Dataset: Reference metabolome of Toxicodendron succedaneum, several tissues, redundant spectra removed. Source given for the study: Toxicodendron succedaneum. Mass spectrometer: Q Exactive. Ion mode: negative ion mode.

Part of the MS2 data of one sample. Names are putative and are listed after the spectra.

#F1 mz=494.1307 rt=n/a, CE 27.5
61.9882 4
71.0139 3 C3H3O2-
72.0090 2
74.0247 2 C2H4NO2-
85.0296 1
93.0346 6 C6H5O-
95.0140 2 C5H3O2-
101.0241 2
107.0138 5
107.0505 1
111.0088 2
119.0504 9 C8H7O-
123.0089 9
125.0245 35 C6H5O3-
126.0280 1
135.0452 1
136.0771 1
137.0242 1
139.0036 5
140.0116 2
141.0198 1
151.0036 7
163.0401 8 C9H7O3-
168.0065 4
169.0142 45 C7H5O5-
170.0175 1
180.0666 23 C9H10NO3-
203.0830 1
275.0199 3 C13H7O7-
300.9998 3
313.0564 13 C13H13O9-
342.1187 1
448.1275 1
476.1188 3
477.1038 1
494.1303 100 C22H24NO12- (precursor)
#F2 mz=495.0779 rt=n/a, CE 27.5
59.0137 6 C2H3O2-
61.9883 7
67.0186 4
71.0138 8 C3H3O2-
89.0240 4 C3H5O3-
91.0190 9
93.0346 5 C6H5O-
95.0135 3
107.0139 18
109.0295 19 C6H5O2-
123.0089 14
125.0245 83 C6H5O3-
135.0089 29
137.0244 67 C7H5O3-
139.0040 6
151.0038 9
153.0192 9 C7H5O4-
163.0036 50
168.0056 4
169.0141 100 C7H5O5-
170.0165 4
191.0561 9 C7H11O6-
193.9846 4
211.0239 5
271.0460 7 C11H11O8-
275.0201 5 C13H7O7-
300.9985 20
313.0563 62 C13H13O9-
343.0646 3
423.0935 8 C19H19O11-
433.1306 4
449.0724 13 C20H17O12-
451.0877 32 C20H19O12-
452.0872 3
477.0667 33 C21H17O13-
495.0739 36 C21H19O14- (precursor)
#F3 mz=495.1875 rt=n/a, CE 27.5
57.0345 6 C3H5O-
59.0138 21 C2H3O2-
61.9883 51
69.0345 10 C4H5O-
71.0138 40 C3H3O2-
71.0500 3
73.0294 11 C3H5O2-
83.0139 8 C4H3O2-
85.0295 23 C4H5O2-
89.0245 7 C3H5O3-
93.0347 5 C6H5O-
95.0139 7 C5H3O2-
99.0090 4
99.0452 7 C5H7O2-
101.0245 23 C4H5O3-
107.0140 2
108.0218 20 C6H4O2-•
109.0295 18 C6H5O2-
113.0246 19 C5H5O3-
119.0350 3
120.9965 5
121.0294 3
122.0375 61 C7H6O2-•
123.0089 4
123.0454 72 C7H7O2-
125.0246 10 C6H5O3-
137.0244 16 C7H5O3-
139.1130 38 C9H15O-
161.0455 26 C6H9O5-
169.0147 9 C7H5O5-
183.1026 100 C10H15O3-
184.1056 4
201.1501 3
285.0969 3
333.2638 5
495.1923 29 C24H31O11- (precursor)
#F4 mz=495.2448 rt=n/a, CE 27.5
58.0059 2
59.0138 100 C2H3O2-
71.0138 42 C3H3O2-
73.0295 4 C3H5O2-
83.0138 2
85.0296 8 C4H5O2-
87.0089 2
89.0245 62 C3H5O3-
99.0089 3
101.0244 28 C4H5O3-
113.0246 11 C5H5O3-
119.0350 13 C4H7O4-
129.0189 2
131.0351 50 C5H7O4-
143.0352 4
149.0455 34 C5H9O5-
161.0456 6 C6H9O5-
179.0560 13 C6H11O6-
191.0560 23 C7H11O6-
221.0672 2
251.0777 2
303.1825 4 C15H27O6-
435.2240 5 C20H35O10-
435.2885 2
#F5 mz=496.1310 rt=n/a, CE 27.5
59.0137 13 C2H3O2-
61.9883 19
71.0139 10 C3H3O2-
73.0295 3
83.0138 2
85.0296 3
87.0087 4
89.0245 5 C3H5O3-
95.0138 3
101.0243 6 C4H5O3-
105.0192 5 C3H5O4-
107.0138 5
111.0085 3
113.0243 3
123.0089 12
125.0244 23 C6H5O3-
139.0038 6
140.0115 2
151.0035 11
164.0345 2
165.0406 9 C5H9O6-
168.0065 3
169.0142 31 C7H5O5-
170.0169 2
211.0248 4 C9H7O6-
271.0452 7
313.0560 5 C13H13O9-
331.0670 4
433.1348 100
434.1363 8
#F6 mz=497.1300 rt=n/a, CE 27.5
59.0138 3
61.9882 2
71.0138 6 C3H3O2-
83.0139 2
85.0295 2
95.0139 2
97.0296 2
101.0244 3
107.0139 12
111.0087 4 C5H3O3-
113.0246 2
123.0089 12
124.0169 3
125.0245 70 C6H5O3-
126.0279 2
136.9881 2
139.0035 7
140.0117 5
151.0038 8
153.0193 5 C7H5O4-
154.0271 2
168.0064 9 C7H4O5-•
168.0428 5
169.0142 76 C7H5O5-
169.0501 4 C8H9O4-
170.0178 3
179.0350 2
183.0299 7 C8H7O5-
183.0660 8 C9H11O4-
211.0248 4 C9H7O6-
241.0349 2
271.0459 2
313.0564 26 C13H13O9-
327.0717 4 C14H15O9-
345.0832 2
497.1303 100 C22H25O13- (precursor)
#F7 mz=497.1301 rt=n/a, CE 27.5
59.0138 4 C2H3O2-
71.0138 3
107.0139 3
111.0090 2
123.0092 3
124.0166 3
125.0246 22 C6H5O3-
139.0040 3
140.0118 4
151.0042 2
168.0066 13 C7H4O5-•
169.0144 30 C7H5O5-
170.0179 2
183.0301 2
211.0249 53 C9H7O6-
212.0284 2
271.0459 100 C11H11O8-
272.0491 5
331.0670 12 C13H15O10-
#F8 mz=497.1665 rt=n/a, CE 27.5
59.0138 16 C2H3O2-
61.9884 4
71.0139 11 C3H3O2-
72.9931 2 C2HO3-
79.0191 1 C5H3O-
83.0139 2 C4H3O2-
85.0295 3 C4H5O2-
89.0244 9 C3H5O3-
95.0136 2 C5H3O2-
101.0244 8 C4H5O3-
107.0136 4
111.0087 3 C5H3O3-
113.0246 5 C5H5O3-
119.0351 4 C4H7O4-
121.1023 2 C9H13-
123.0090 11
125.0245 25 C6H5O3-
127.0040 1 C5H3O4-
136.9891 1
139.0034 5
140.0114 5 C6H4O4-•
151.0038 8
165.0919 2 C10H13O2-
168.0063 6 C7H4O5-•
169.0142 28 C7H5O5-
177.0403 3 C6H9O6-
183.1019 1
211.0247 14 C9H7O6-
271.0457 11 C11H11O8-
329.0509 2 C13H13O10-
345.1554 19 C16H25O8-
346.1581 3
435.1281 2
453.1764 3 C22H29O10-
479.1548 2
497.1662 100 C23H29O12- (precursor)
#F9 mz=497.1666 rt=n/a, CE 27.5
59.0137 3 C2H3O2-
70.9511 2
71.0136 2
85.0295 2
87.0451 4 C4H7O2-
95.0138 2
108.0217 48 C6H4O2-•
109.0296 30 C6H5O2-
123.0089 2
125.0244 2
135.0811 1
137.0970 4 C9H13O-
143.1074 2
152.0115 61 C7H4O4-•
153.0193 26 C7H5O4-
155.1078 19 C9H15O2-
179.1084 1
181.0866 1
199.0974 4 C10H15O4-
241.1082 2
283.1188 2
453.1763 5 C22H29O10-
497.1663 100 C23H29O12- (precursor)
#F10 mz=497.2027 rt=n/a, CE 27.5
59.0138 12 C2H3O2-
61.9882 6
71.0138 8 C3H3O2-
73.0295 3
85.0296 4
87.0452 7 C4H7O2-
89.0247 2
95.0141 2
97.0296 2
101.0246 4 C4H5O3-
123.0090 3
123.0453 100 C7H7O2-
124.0488 3
125.0244 8 C6H5O3-
137.0972 6 C9H13O-
153.0558 90 C8H9O3-
154.0594 3
155.1078 36 C9H15O2-
169.0144 7 C7H5O5-
179.1076 5 C11H15O2-
181.0879 3
191.1084 3
195.1027 2
199.0975 36 C10H15O4-
213.1140 2
241.1084 11 C12H17O5-
253.1084 3
283.1187 16 C14H19O6-
343.1392 9
497.2045 50 C24H33O11- (precursor)
#F11 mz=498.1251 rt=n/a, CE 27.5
59.0138 9 C2H3O2-
61.9881 2
71.0138 7 C3H3O2-
73.0295 3 C3H5O2-
79.0190 2
83.0140 5 C4H3O2-
85.0294 2
95.0139 4 C5H3O2-
101.0241 4 C4H5O3-
107.0139 9
110.0248 2
112.0405 26 C5H6NO2-
113.0246 4 C5H5O3-
122.0611 2
123.0088 20
124.0404 24 C6H6NO2-
125.0245 46 C6H5O3-
139.0039 6
140.0120 2
140.0716 7 C7H10NO2-
151.0036 13
164.0716 2
166.0509 58 C8H8NO3-
168.0065 5
169.0142 71 C7H5O5-
184.0614 43 C8H10NO4-
208.0609 5 C10H10NO4-
211.0246 10 C9H7O6-
226.0716 13 C10H12NO5-
256.0823 5 C11H14NO6-
271.0452 2
286.0931 12 C12H16NO7-
313.0574 6 C13H13O9-
331.0662 9
346.1141 3
498.1253 100 C21H24NO13- (precursor)
#F12 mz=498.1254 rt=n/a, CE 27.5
61.9883 100
125.0244 2
167.0349 6 C8H7O4-
273.0769 10 C15H13O5-
#F13 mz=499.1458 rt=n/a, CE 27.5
60.9931 4
67.0189 11 C4H3O-
69.0347 3
71.0138 4 C3H3O2-
81.0347 2
83.0503 2
85.0297 4 C4H5O2-
87.0087 15 C3H3O3-
93.0346 79 C6H5O-
94.0379 2
111.0453 12 C6H7O2-
119.0503 36 C8H7O-
129.0195 2
145.0297 2
155.0349 3
163.0401 24 C9H7O3-
173.0455 21 C7H9O5-
191.0562 89 C7H11O6-
192.0593 3
337.0927 13 C16H17O8-
499.1455 100 C22H27O13- (precursor)
#F14 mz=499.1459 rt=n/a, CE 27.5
59.0138 3
67.0189 3
71.0138 5 C3H3O2-
93.0346 26 C6H5O-
111.0453 5 C6H7O2-
119.0503 28 C8H7O-
123.0089 2
125.0246 4
137.0245 4 C7H5O3-
155.0350 4 C7H7O4-
163.0401 27 C9H7O3-
169.0140 4 C7H5O5-
173.0455 100 C7H9O5-
174.0494 4
191.0556 4
325.0917 3
463.1745 2
#F15 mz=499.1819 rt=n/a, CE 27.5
121.0296 100 C7H5O2-
122.0330 3
#F16 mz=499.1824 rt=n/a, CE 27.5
121.0296 100 C7H5O2-
122.0329 3
#F17 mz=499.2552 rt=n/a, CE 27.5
59.0138 100 C2H3O2-
61.9884 3
71.0138 5 C3H3O2-
73.0296 3
89.0246 2
101.0244 5 C4H5O3-
113.0246 2
161.0457 2
#F18 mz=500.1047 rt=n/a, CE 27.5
59.0138 13 C2H3O2-
61.9882 17
71.0138 9 C3H3O2-
78.9591 5
85.0293 5 C4H5O2-
89.0243 7 C3H5O3-
93.0346 11 C6H5O-
95.0139 3
101.0244 3
107.0138 5
111.0088 4
113.0243 3
123.0085 11
125.0244 40 C6H5O3-
128.0351 5 C5H6NO3-
136.9873 3
137.0244 24 C7H5O3-
139.0035 7
140.0114 5
151.0036 7
152.9959 9
168.0064 23 C7H4O5-•
169.0142 63 C7H5O5-
170.0172 4
191.0561 4
191.0717 2
211.0246 74 C9H7O6-
212.0280 3
241.0370 3
271.0457 100 C11H11O8-
272.0498 5
300.9990 4
326.9970 3
331.0668 16 C13H15O10-
437.1085 92
438.1128 12

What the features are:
F1 (494.1307): The ion is C22H24NO12-.
F2 (495.0779): The ion is C21H19O14-.
F3 (495.1875): The ion is C24H31O11-.
F4 (495.2448): The ion is C22H39O12-.
F5 (496.1310): Level 4: C18H26NO15-.
F6 (497.1300): C22H25O13-; most likely C22H26O13 as [M-H]-. No structure assigned. Likely class: Organooxygen compounds.
Structure candidates for C22H26O13 [M-H]-, most likely first: 45% COc1cc(OC2OC(COC(=O)c3cc(O)c(O)c(O)c3)C(O)C(O)C2O)cc(OC)c1OC; 55% something else
F7 (497.1301): C22H25O13-; most likely C22H26O13 as [M-H]-. No structure assigned.
Structure candidates for C22H26O13 [M-H]-, most likely first: 15% CC1=CC(O)C2(O)C=COC(OC3OC(COC(=O)c4cc(O)c(O)c(O)c4)C(O)C(O)C3O)C12; 85% something else
F8 (497.1665): The ion is C23H29O12-.
F9 (497.1666): C23H29O12-; most likely C23H30O12 as [M-H]-. No structure assigned.
F10 (497.2027): C24H33O11-; most likely C24H34O11 as [M-H]-. No structure assigned.
F11 (498.1251): C21H24NO13-; most likely C21H25NO13 as [M-H]-. No structure assigned.
F12 (498.1254): Level 4: C21H24NO13-.
F13 (499.1458): C22H27O13-; most likely C22H28O13 as [M-H]-. No structure assigned.
F14 (499.1459): C22H27O13-; most likely C22H28O13 as [M-H]-. No structure assigned. Likely class: Organooxygen compounds.
F15 (499.1819): The ion is C23H31O12-.
F16 (499.1824): The ion is C23H31O12-.
F17 (499.2552): Best formula C25H40O10 as [M-H]-; not identified further.
F18 (500.1047): The ion is C20H22NO14-.
